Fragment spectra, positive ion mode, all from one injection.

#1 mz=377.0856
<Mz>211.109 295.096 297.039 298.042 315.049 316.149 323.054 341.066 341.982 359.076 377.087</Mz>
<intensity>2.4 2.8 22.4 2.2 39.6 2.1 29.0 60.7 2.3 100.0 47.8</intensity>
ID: Composition C18H17O9+; not identified further. RT = 4.7 min.
Peaks:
  297.039 C16H9O6+ (loss of C2H8O3)
  315.049 C16H11O7+ (loss of C2H6O2)
  323.054 C18H11O6+ (loss of 3 H2O)
  341.066 C18H13O7+ (loss of 2 H2O)
  359.076 C18H15O8+ (loss of H2O)
  377.087 C18H17O9+ (precursor)

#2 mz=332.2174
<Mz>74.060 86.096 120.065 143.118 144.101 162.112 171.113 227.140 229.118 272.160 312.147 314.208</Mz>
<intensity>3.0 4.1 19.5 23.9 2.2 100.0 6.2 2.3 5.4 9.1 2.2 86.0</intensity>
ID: Likely formula C15H29N3O5 ([M+H]+, ion C15H30N3O5+). Likely class: Carboxylic acids and derivatives. RT = 4.3 min.
Peaks:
  86.096 C5H12N+
  120.065 C4H10NO3+
  143.118 C7H15N2O+
  162.112 C7H16NO3+
  171.113 C8H15N2O2+
  229.118 C10H17N2O4+
  272.160 C12H22N3O4+ (loss of C3H8O)
  314.208 C15H28N3O4+ (loss of H2O)

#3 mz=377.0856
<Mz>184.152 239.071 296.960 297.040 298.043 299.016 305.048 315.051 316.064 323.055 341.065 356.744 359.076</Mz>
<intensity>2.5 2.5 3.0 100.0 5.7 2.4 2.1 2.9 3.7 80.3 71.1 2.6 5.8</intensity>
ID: Likely formula C18H16O9 ([M+H]+, ion C18H17O9+). RT = 4.7 min.
Possible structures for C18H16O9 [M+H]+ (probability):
  14% O=C1c2cc(O)cc(O)c2C(=O)c2c1cc(O)c(C(CO)C(O)CO)c2O (in silico)
  86% other
Peaks:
  297.040 C16H9O6+ (loss of C2H8O3)
  323.055 C18H11O6+ (loss of 3 H2O)
  341.065 C18H13O7+ (loss of 2 H2O)
  359.076 C18H15O8+ (loss of H2O)

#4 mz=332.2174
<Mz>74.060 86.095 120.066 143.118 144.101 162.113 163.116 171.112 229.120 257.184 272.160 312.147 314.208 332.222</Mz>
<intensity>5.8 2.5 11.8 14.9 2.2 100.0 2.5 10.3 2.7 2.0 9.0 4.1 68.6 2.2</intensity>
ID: Likely formula C15H29N3O5 ([M+H]+, ion C15H30N3O5+). Likely class: Carboxylic acids and derivatives. RT = 4.3 min.
Peaks:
  74.060 C3H8NO+
  120.066 C4H10NO3+
  143.118 C7H15N2O+
  162.113 C7H16NO3+
  171.112 C8H15N2O2+
  272.160 C12H22N3O4+ (loss of C3H8O)

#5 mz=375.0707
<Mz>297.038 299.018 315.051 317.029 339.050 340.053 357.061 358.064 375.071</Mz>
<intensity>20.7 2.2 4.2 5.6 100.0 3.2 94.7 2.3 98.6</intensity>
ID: Likely formula C18H14O9 ([M+H]+, ion C18H15O9+). RT = 5.1 min.
Peaks:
  297.038 C16H9O6+ (loss of C2H6O3)
  317.029 C15H9O8+ (loss of C3H6O)
  339.050 C18H11O7+ (loss of 2 H2O)
  357.061 C18H13O8+ (loss of H2O)
  375.071 C18H15O9+ (precursor)

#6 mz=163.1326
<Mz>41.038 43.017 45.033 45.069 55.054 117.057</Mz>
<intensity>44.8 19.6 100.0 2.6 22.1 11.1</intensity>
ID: Likely formula C8H18O3 ([M+H]+, ion C8H19O3+). RT = 5.3 min.
Peaks:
  41.038 C3H5+
  43.017 C2H3O+
  45.033 C2H5O+
  55.054 C4H7+

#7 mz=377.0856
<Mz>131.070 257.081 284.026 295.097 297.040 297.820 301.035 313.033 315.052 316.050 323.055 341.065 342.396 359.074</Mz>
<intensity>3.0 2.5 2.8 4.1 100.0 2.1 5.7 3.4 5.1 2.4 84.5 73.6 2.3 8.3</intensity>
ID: Likely formula C18H16O9 ([M+H]+, ion C18H17O9+). RT = 4.7 min.
Possible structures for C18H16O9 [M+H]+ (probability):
  14% O=C1c2cc(O)cc(O)c2C(=O)c2c1cc(O)c(C(CO)C(O)CO)c2O (in silico)
  86% other
Peaks:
  297.040 C16H9O6+ (loss of C2H8O3)
  301.035 C15H9O7+ (loss of C3H8O2)
  323.055 C18H11O6+ (loss of 3 H2O)
  341.065 C18H13O7+ (loss of 2 H2O)
  359.074 C18H15O8+ (loss of H2O)

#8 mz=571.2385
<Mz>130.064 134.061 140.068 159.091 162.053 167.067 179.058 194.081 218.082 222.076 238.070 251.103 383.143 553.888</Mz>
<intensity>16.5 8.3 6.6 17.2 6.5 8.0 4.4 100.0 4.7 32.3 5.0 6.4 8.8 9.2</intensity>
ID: Likely formula C28H34N4O9 ([M+H]+, ion C28H35N4O9+). RT = 4.1 min.
Possible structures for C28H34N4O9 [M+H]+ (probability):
  50% TMC-2A, COc1c(O)cc2c(c1O)CN(C(=O)C(N)Cc1c[nH]c3ccccc13)C(C(=O)NC(CC(CO)CO)C(=O)O)C2
  4% COc1cc2c(c(O)c1O)CC(C(=O)NC(CC(CO)CO)C(=O)O)N(C(=O)C(N)Cc1c[nH]c3ccccc13)C2 (in silico)
  46% other
Peaks:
  130.064 C9H8N+
  134.061 C8H8NO+
  159.091 C10H11N2+
  167.067 C4H11N2O5+
  194.081 C10H12NO3+
  222.076 C11H12NO4+
  238.070 C11H12NO5+
  251.103 C12H15N2O4+
  383.143 C17H23N2O8+

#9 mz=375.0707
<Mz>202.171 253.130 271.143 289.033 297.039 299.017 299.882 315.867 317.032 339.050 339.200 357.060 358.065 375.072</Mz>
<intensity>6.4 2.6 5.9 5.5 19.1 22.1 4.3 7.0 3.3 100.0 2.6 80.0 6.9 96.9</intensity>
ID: Likely formula C18H14O9 ([M+H]+, ion C18H15O9+). RT = 5.0 min.
Peaks:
  289.033 C14H9O7+ (loss of C4H6O2)
  297.039 C16H9O6+ (loss of C2H6O3)
  339.050 C18H11O7+ (loss of 2 H2O)
  357.060 C18H13O8+ (loss of H2O)
  375.072 C18H15O9+ (precursor)

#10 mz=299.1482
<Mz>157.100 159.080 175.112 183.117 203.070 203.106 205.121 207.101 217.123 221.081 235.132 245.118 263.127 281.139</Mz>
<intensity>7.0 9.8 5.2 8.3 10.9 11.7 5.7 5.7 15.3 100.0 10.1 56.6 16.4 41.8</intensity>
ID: Likely formula C15H22O6 ([M+H]+, ion C15H23O6+). Likely class: Prenol lipids. RT = 4.9 min.
Peaks:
  157.100 C12H13+
  159.080 C11H11O+
  175.112 C12H15O+
  183.117 C14H15+
  203.070 C12H11O3+ (loss of C3H12O3)
  203.106 C13H15O2+ (loss of C2H8O4)
  205.121 C13H17O2+ (loss of C2H6O4)
  207.101 C12H15O3+ (loss of C3H8O3)
  221.081 C12H13O4+ (loss of C3H10O2)
  235.132 C14H19O3+ (loss of CH2O2 + H2O)
  245.118 C15H17O3+ (loss of 3 H2O)
  263.127 C15H19O4+ (loss of 2 H2O)

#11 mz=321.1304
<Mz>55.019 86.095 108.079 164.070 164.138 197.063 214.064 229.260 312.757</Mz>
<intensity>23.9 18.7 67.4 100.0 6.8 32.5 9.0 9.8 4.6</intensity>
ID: Not annotated. RT = 4.9 min

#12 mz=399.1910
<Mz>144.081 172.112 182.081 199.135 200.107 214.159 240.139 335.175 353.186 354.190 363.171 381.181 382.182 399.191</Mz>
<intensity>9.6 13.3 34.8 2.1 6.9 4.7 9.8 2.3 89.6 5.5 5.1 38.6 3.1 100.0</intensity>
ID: Likely formula C22H26N2O5 ([M+H]+, ion C22H27N2O5+). RT = 5.4 min.
Peaks:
  144.081 C10H10N+
  172.112 C12H14N+
  182.081 C9H12NO3+
  200.107 C13H14NO+
  214.159 C15H20N+
  240.139 C16H18NO+
  353.186 C21H25N2O3+ (loss of CH2O2)
  381.181 C22H25N2O4+ (loss of H2O)
  399.191 C22H27N2O5+ (precursor)

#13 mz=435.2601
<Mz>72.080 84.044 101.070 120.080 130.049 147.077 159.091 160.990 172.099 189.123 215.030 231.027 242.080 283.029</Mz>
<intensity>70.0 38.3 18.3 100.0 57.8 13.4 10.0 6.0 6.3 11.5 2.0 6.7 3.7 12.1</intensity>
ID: Likely formula C22H34N4O5 ([M+H]+, ion C22H35N4O5+). RT = 4.8 min.
Peaks:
  72.080 C4H10N+
  84.044 C4H6NO+
  101.070 C4H9N2O+
  120.080 C8H10N+
  130.049 C5H8NO3+
  147.077 C5H11N2O3+
  159.091 C10H11N2+
  189.123 C8H17N2O3+

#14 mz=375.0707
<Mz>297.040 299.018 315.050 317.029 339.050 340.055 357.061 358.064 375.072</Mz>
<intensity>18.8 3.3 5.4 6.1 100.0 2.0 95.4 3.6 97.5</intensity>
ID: Composition C18H15O9+; not identified further. RT = 5.1 min.
Peaks:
  297.040 C16H9O6+ (loss of C2H6O3)
  315.050 C16H11O7+ (loss of C2H4O2)
  317.029 C15H9O8+ (loss of C3H6O)
  339.050 C18H11O7+ (loss of 2 H2O)
  357.061 C18H13O8+ (loss of H2O)
  375.072 C18H15O9+ (precursor)

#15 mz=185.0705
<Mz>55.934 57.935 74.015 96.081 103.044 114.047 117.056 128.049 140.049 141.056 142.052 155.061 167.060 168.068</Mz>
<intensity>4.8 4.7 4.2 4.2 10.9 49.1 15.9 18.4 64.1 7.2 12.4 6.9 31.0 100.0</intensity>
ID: Likely formula C11H8N2O ([M+H]+, ion C11H9N2O+). RT = 4.8 min.
Possible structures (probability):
  7% [O-][n+]1ccc2c(c1)[nH]c1ccccc12 as [M+H]+ (in silico)
  6% 1-hydroxy-9H-pyrido[2,3-b]indol-1-ium, O[n+]1cccc2c3ccccc3[nH]c21 as [M+H]+
  87% other
Peaks:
  114.047 C9H6+•
  117.056 C8H7N+•
  128.049 C9H6N+ (loss of C2H3NO)
  140.049 C10H6N+ (loss of CH3NO)
  142.052 C9H6N2+•
  167.060 C11H7N2+ (loss of H2O)
  168.068 C11H8N2+•

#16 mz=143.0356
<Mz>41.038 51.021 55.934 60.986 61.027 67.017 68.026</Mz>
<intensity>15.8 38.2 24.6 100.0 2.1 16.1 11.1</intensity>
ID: No annotation. RT = 4.6 min

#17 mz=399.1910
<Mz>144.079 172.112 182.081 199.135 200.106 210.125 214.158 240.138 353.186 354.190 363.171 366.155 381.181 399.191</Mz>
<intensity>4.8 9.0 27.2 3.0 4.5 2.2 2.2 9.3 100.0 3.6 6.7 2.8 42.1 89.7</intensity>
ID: Likely formula C22H26N2O5 ([M+H]+, ion C22H27N2O5+). RT = 5.4 min.
Peaks:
  144.079 C10H10N+
  172.112 C12H14N+
  182.081 C9H12NO3+
  200.106 C13H14NO+
  240.138 C16H18NO+
  353.186 C21H25N2O3+ (loss of CH2O2)
  363.171 C22H23N2O3+ (loss of 2 H2O)
  381.181 C22H25N2O4+ (loss of H2O)
  399.191 C22H27N2O5+ (precursor)

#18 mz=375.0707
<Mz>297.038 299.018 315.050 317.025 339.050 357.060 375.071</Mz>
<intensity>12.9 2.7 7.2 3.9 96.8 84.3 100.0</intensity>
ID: Composition C18H15O9+; not identified further. RT = 5.2 min.
Peaks:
  297.038 C16H9O6+ (loss of C2H6O3)
  315.050 C16H11O7+ (loss of C2H4O2)
  339.050 C18H11O7+ (loss of 2 H2O)
  357.060 C18H13O8+ (loss of H2O)
  375.071 C18H15O9+ (precursor)

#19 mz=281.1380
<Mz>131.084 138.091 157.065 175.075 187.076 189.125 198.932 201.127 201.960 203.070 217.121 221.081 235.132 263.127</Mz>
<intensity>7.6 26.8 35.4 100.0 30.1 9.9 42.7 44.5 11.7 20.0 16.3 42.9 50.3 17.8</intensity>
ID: Composition C15H21O5+; not identified further. RT = 4.9 min.
Possible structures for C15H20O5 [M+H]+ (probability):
  12% CC(C)C1CCC2=C(C(=O)OC2)C1C=C(CO)C(=O)O
  5% aspergilloid C, CC(C)C1CCC(C(=O)O)C2C(=O)CC(C(=O)O)=CC12
  83% other
Peaks:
  175.075 C11H11O2+
  187.076 C12H11O2+ (loss of C3H10O3)
  201.127 C14H17O+ (loss of CH4O4)
  203.070 C12H11O3+ (loss of C3H10O2)
  217.121 C14H17O2+ (loss of CH2O2 + H2O)
  221.081 C12H13O4+ (loss of C3H8O)
  235.132 C14H19O3+ (loss of CH2O2)
  263.127 C15H19O4+ (loss of H2O)

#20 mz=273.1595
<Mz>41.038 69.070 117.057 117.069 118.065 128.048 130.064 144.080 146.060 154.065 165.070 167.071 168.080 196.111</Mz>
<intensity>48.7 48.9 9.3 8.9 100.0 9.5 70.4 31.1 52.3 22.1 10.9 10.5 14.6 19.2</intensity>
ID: Composition C16H21N2O2+; not identified further. RT = 5.4 min.
Peaks:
  41.038 C3H5+
  69.070 C5H9+
  117.069 C9H9+
  118.065 C8H8N+
  130.064 C9H8N+
  144.080 C10H10N+
  146.060 C9H8NO+
  154.065 C11H8N+
  165.070 C13H9+
  168.080 C12H10N+
  196.111 C14H14N+ (loss of C2H7NO2)

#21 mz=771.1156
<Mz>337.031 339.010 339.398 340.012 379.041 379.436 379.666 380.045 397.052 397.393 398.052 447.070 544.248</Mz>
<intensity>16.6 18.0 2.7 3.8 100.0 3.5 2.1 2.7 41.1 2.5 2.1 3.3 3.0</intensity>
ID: Unassigned. RT = 5.1 min

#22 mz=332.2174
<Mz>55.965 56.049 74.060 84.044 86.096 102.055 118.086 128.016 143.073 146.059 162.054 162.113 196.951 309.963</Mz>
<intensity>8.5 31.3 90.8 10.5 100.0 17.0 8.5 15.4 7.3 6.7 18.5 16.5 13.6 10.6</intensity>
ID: Likely formula C15H29N3O5 ([M+H]+, ion C15H30N3O5+). RT = 4.4 min.
Peaks:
  56.049 C3H6N+
  74.060 C3H8NO+
  84.044 C4H6NO+
  86.096 C5H12N+
  102.055 C4H8NO2+
  118.086 C5H12NO2+
  146.059 C9H8NO+
  162.054 C9H8NO2+
  162.113 C7H16NO3+

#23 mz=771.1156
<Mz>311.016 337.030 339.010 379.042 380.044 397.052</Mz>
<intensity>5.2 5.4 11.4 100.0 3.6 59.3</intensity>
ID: Unknown. RT = 5.0 min

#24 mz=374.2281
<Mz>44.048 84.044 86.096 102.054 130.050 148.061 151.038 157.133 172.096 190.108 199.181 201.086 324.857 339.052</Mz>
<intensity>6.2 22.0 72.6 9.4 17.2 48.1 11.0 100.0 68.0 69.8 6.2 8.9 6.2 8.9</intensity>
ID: Likely formula C17H31N3O6 ([M+H]+, ion C17H32N3O6+). RT = 4.5 min.
Peaks:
  84.044 C4H6NO+
  86.096 C5H12N+
  102.054 C4H8NO2+
  130.050 C5H8NO3+
  148.061 C5H10NO4+
  151.038 C8H7O3+
  157.133 C8H17N2O+
  172.096 C8H14NO3+
  190.108 C8H16NO4+
  201.086 C8H13N2O4+

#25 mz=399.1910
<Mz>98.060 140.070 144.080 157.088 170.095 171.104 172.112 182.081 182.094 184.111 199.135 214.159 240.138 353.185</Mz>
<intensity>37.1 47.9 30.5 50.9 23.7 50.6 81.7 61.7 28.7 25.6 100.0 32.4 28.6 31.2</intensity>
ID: Likely formula C22H26N2O5 ([M+H]+, ion C22H27N2O5+). RT = 5.4 min.
Peaks:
  98.060 C5H8NO+
  140.070 C7H10NO2+
  144.080 C10H10N+
  157.088 C11H11N+•
  170.095 C12H12N+
  171.104 C12H13N+•
  172.112 C12H14N+
  182.081 C9H12NO3+
  182.094 C10H14O3+•
  184.111 C13H14N+
  199.135 C14H17N+•
  214.159 C15H20N+
  240.138 C16H18NO+
  353.185 C21H25N2O3+ (loss of CH2O2)

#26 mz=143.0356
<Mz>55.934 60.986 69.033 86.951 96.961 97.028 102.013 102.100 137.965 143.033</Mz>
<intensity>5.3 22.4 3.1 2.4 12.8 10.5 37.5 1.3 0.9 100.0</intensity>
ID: No annotation. RT = 4.9 min

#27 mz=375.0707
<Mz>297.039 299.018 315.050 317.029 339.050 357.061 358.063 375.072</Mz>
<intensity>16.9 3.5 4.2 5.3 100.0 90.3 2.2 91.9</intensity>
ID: Composition C18H15O9+; not identified further. RT = 5.0 min.
Peaks:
  297.039 C16H9O6+ (loss of C2H6O3)
  315.050 C16H11O7+ (loss of C2H4O2)
  317.029 C15H9O8+ (loss of C3H6O)
  339.050 C18H11O7+ (loss of 2 H2O)
  357.061 C18H13O8+ (loss of H2O)
  375.072 C18H15O9+ (precursor)

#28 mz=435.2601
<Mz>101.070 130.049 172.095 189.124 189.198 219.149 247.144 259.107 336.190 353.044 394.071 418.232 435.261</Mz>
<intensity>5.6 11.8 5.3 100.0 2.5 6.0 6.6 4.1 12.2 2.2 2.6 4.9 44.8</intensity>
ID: Likely formula C22H34N4O5 ([M+H]+, ion C22H35N4O5+). Likely class: Carboxylic acids and derivatives. RT = 4.8 min.
Possible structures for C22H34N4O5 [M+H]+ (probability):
  11% CC(C)OC(=O)C(CCC(N)=O)NC(=O)C(Cc1ccccc1)NC(=O)C(N)C(C)C (in silico)
  89% other
Peaks:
  101.070 C4H9N2O+
  130.049 C5H8NO3+
  189.124 C8H17N2O3+
  219.149 C13H19N2O+
  247.144 C14H19N2O2+
  259.107 C14H15N2O3+
  336.190 C17H26N3O4+ (loss of C5H9NO)
  418.232 C22H32N3O5+ (loss of NH3)
  435.261 C22H35N4O5+ (precursor)

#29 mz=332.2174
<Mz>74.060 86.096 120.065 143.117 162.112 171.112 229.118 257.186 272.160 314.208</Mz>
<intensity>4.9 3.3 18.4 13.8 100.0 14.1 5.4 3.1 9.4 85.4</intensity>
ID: Likely formula C15H29N3O5 ([M+H]+, ion C15H30N3O5+). Likely class: Carboxylic acids and derivatives. RT = 4.3 min.
Peaks:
  74.060 C3H8NO+
  120.065 C4H10NO3+
  143.117 C7H15N2O+
  162.112 C7H16NO3+
  171.112 C8H15N2O2+
  229.118 C10H17N2O4+
  272.160 C12H22N3O4+ (loss of C3H8O)
  314.208 C15H28N3O4+ (loss of H2O)

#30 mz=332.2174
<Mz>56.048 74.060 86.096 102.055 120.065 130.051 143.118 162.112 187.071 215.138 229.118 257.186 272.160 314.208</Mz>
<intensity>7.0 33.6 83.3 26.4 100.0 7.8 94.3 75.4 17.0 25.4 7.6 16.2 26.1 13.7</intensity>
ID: Likely formula C15H29N3O5 ([M+H]+, ion C15H30N3O5+). RT = 4.3 min.
Peaks:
  56.048 C3H6N+
  74.060 C3H8NO+
  86.096 C5H12N+
  102.055 C4H8NO2+
  120.065 C4H10NO3+
  143.118 C7H15N2O+
  162.112 C7H16NO3+
  187.071 C7H11N2O4+
  215.138 C10H19N2O3+
  229.118 C10H17N2O4+
  257.186 C13H25N2O3+ (loss of C2H5NO2)
  272.160 C12H22N3O4+ (loss of C3H8O)

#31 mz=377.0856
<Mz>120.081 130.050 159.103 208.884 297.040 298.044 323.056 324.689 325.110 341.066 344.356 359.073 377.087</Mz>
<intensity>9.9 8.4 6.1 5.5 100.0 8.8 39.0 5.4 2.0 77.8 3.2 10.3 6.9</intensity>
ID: Unknown. RT = 4.7 min

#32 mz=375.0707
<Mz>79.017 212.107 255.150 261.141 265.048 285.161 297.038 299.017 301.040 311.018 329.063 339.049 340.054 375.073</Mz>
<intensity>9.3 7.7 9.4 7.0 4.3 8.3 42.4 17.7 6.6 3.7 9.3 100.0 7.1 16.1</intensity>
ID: Likely formula C18H14O9 ([M+H]+, ion C18H15O9+). RT = 5.2 min.
Peaks:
  79.017 C5H3O+
  265.048 C16H9O4+
  297.038 C16H9O6+ (loss of C2H6O3)
  329.063 C17H13O7+ (loss of CH2O2)
  339.049 C18H11O7+ (loss of 2 H2O)
  375.073 C18H15O9+ (precursor)

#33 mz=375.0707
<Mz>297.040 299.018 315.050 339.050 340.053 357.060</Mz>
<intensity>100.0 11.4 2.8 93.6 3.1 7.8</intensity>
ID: Composition C18H15O9+; not identified further. RT = 5.1 min.
Peaks:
  297.040 C16H9O6+ (loss of C2H6O3)
  339.050 C18H11O7+ (loss of 2 H2O)
  357.060 C18H13O8+ (loss of H2O)

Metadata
Species: Aspergillus section Flavi
Acquired on: Agilent Quadrupole Time-of-Flight LC/MS
Preparation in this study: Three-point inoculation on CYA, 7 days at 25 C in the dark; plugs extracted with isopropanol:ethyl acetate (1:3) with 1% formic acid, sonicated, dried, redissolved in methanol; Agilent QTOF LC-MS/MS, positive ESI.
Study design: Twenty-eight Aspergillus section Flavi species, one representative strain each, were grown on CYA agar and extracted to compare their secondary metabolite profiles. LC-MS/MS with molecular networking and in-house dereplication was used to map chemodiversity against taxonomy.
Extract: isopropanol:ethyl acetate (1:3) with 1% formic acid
Medium: Czapek yeast agar (CYA)
Time: 7 days
Material: agar culture plugs
Project: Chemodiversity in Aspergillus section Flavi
